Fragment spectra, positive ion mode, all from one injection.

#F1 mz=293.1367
293.1356:9 precursor;275.1273:3;203.0691:33 C12H11O3+;185.0589:2;175.0745:37 C11H11O2+;161.0591:9 C10H9O2+;149.0228:100 C8H5O3+;101.0594:16 C5H9O2+
What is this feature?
The ion is C16H21O5+. (p = 0.98). Retention time: 6.3 min.

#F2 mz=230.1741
213.1482:3;212.1636:100 C12H22NO2+;195.1367:4;194.1529:7 C12H20NO+;184.1689:7 C11H22NO+;177.1267:4;167.1423:9 C11H19O+;166.1584:29 C11H20N+;159.1161:4;149.1319:22 C11H17+;135.1163:3;128.1065:3;121.1006:5 C9H13+;114.0907:2;111.0798:4;109.1006:4;107.0849:6 C8H11+;97.0644:3;95.0850:3;93.0696:7 C7H9+;83.0854:8 C6H11+;81.0696:7 C6H9+
Best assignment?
Likely formula C12H23NO3 ([M+H]+, ion C12H24NO3+). Likely class: Fatty Acyls. (p = 0.98). Retention time: 6.6 min.
Ranked candidates for C12H23NO3 [M+H]+: 0.21 12-amino-12-oxododecanoic acid, NC(=O)CCCCCCCCCCC(=O)O (in silico) | 0.79 none of these

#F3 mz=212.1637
212.1634:100 precursor;194.1532:9 C12H20NO+;184.1684:12 C11H22NO+;177.1267:9 C12H17O+;167.1422:19 C11H19O+;166.1583:87 C11H20N+;159.1161:24 C12H15+;149.1319:65 C11H17+;147.9890:13;135.1162:10 C10H15+;121.1006:16 C9H13+;111.0799:14 C7H11O+;109.1004:8 C8H13+;107.0850:23 C8H11+;106.9627:8;97.0645:13 C6H9O+;95.0851:15 C7H11+;93.0695:31 C7H9+;88.9523:36;83.0852:28 C6H11+;81.0696:30 C6H9+;79.0541:8 C6H7+
What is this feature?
The ion is C12H22NO2+. (p = 1.00). Retention time: 6.6 min.
Ranked candidates: 0.16 azacyclotridecane-2,13-dione, O=C1CCCCCCCCCCC(=O)N1 as [M+H]+ | 0.09 12-amino-12-oxododecanoic acid, NC(=O)CCCCCCCCCCC(=O)O as [M+H-H2O]+ (in silico) | 0.75 none of these

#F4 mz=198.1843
198.1843:100 precursor;181.1578:46 C12H21O+;163.1474:93 C12H19+;156.1744:11;135.1161:9 C10H15+;128.1065:10 C7H14NO+;125.0957:14 C8H13O+;123.1159:9 C9H15+;121.1007:28 C9H13+;114.0909:26 C6H12NO+;111.0799:20 C7H11O+;109.1007:10 C8H13+;107.0851:29 C8H11+;100.0753:23 C5H10NO+;97.1008:53 C7H13+;97.0644:22 C6H9O+;95.0853:17 C7H11+;93.0696:15 C7H9+;91.0539:67;86.0597:14 C4H8NO+;83.0853:78 C6H11+;81.0697:33 C6H9+
Identity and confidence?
Level 3: related to the [M+H-H2O]+ ion of 3-hydroxylauric acid, CCCCCCCCCC(O)CC(=O)O, with +HN -O (-0.9840 Da). Ion formula C12H24NO+. Reads as O replaced by NH (such as acid to amide). The scaffold is a hypothesis. Retention time: 6.7 min.

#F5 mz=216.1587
185.1162:2;184.1324:100 C10H18NO2+;167.1058:3;166.1219:6 C10H16NO+;156.1375:10 C9H18NO+;149.0955:11 C10H13O+;139.1111:33 C9H15O+;138.1271:14 C9H16N+;131.0846:4 C10H11+;121.1006:40 C9H13+;111.1162:5 C8H15+;107.0850:5 C8H11+;100.0751:2;97.1007:6 C7H13+;97.0645:5 C6H9O+;95.0852:4 C7H11+;93.0695:8 C7H9+;81.0697:8 C6H9+;79.0540:4
Identity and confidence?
Likely formula C11H21NO3 ([M+H]+, ion C11H22NO3+). Likely class: Fatty Acyls. (p = 1.00). Retention time: 6.5 min.

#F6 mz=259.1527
259.1528:49 precursor;241.1771:3;203.1270:43 C10H19O4+;189.1111:41 C9H17O4+;185.1159:3;171.1005:9 C9H15O3+;157.1216:5 C9H17O2+;153.0903:19 C9H13O2+;143.1064:3;135.0798:20 C9H11O+;125.0955:100 C8H13O+;113.0595:3;111.0798:3;109.1006:3;107.0851:30 C8H11+;97.1007:78 C7H13+;97.0649:2;93.0695:5 C7H9+;83.0851:18 C6H11+;81.0700:2;79.0540:6 C6H7+
Identity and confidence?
The ion is C13H23O5+. (p = 1.00). Retention time: 6.4 min.

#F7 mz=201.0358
201.0359:81 precursor;184.0333:100 C12H8S+•;148.1195:2;141.0538:11;131.9736:2;96.0882:3;95.0849:3;82.0729:3;81.0696:5
What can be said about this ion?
The ion is C12H9OS+. (p = 0.97). Retention time: 6.3 min.
Ranked candidates for C12H8OS [M+H]+: 0.47 Dibenzothiophene 5-Oxide, [O-][s+]1c2ccccc2c2ccccc21 | 0.53 none of these

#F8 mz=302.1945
284.2208:5;241.1793:3;155.1060:59 C9H15O2+;127.1111:16 C8H15O+;109.1007:100 C8H13+;106.0857:8;88.0754:15
Annotation?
Likely formula C15H24O5 ([M+NH4]+, ion C15H28NO5+). (p = 0.94). Retention time: 6.4 min.

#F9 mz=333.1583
333.1584:100 precursor;303.1436:1;303.1107:1;301.1320:37 C20H17N2O+;290.1395:1;286.1087:13 C19H14N2O+•
Annotation?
The ion is C21H21N2O2+. (p = 0.99). Retention time: 6.7 min.
Ranked candidates for C21H20N2O2 [M+H]+: 0.32 COC1=CC(c2ccc3c(c2)=COCC=3)=NC1=Cc1[nH]c(C)cc1C | 0.09 methyl N-(5,5-dimethyl-6H-benzo[c]acridin-7-yl)carbamate, COC(=O)Nc1c2c(nc3ccccc13)-c1ccccc1C(C)(C)C2 | 0.59 none of these

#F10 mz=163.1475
163.1475:100 precursor;140.0291:8;139.9811:2;135.1165:11 C10H15+;121.1007:42 C9H13+;109.1010:2;107.0851:50 C8H11+;95.0851:23 C7H11+;93.0695:30 C7H9+;91.0537:2;83.0852:6 C6H11+;81.0697:25 C6H9+;79.0542:11 C6H7+
What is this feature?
The ion is C12H19+. (p = 1.00). Retention time: 6.7 min.

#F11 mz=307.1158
307.1161:17 precursor;289.1054:36 C16H17O5+;217.0488:100 C12H9O4+
Annotation?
Likely formula C16H18O6 ([M+H]+, ion C16H19O6+). (p = 0.94). Retention time: 6.6 min.

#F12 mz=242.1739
242.1719:25 precursor;225.1475:23 C13H21O3+;207.1370:25 C13H19O2+;189.1266:39 C13H17O+;179.1423:63 C12H19O+;171.1161:26 C13H15+;161.1318:100 C12H17+;147.1159:12 C11H15+;137.1315:15 C10H17+;135.1163:9 C10H15+;133.1005:19 C10H13+;123.0798:18 C8H11O+;121.1007:11 C9H13+;119.0850:20 C9H11+;105.0694:13 C8H9+;97.0644:10 C6H9O+;95.0852:28 C7H11+;93.0695:8 C7H9+;91.0539:7 C7H7+;83.0853:8 C6H11+;81.0697:20 C6H9+;79.0541:7 C6H7+
What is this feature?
The ion is C13H24NO3+. (p = 0.99). Retention time: 6.4 min.

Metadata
Mass spectrometer: Q Exactive
Method: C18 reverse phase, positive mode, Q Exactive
Run type: blank
Dataset: Soil DOM
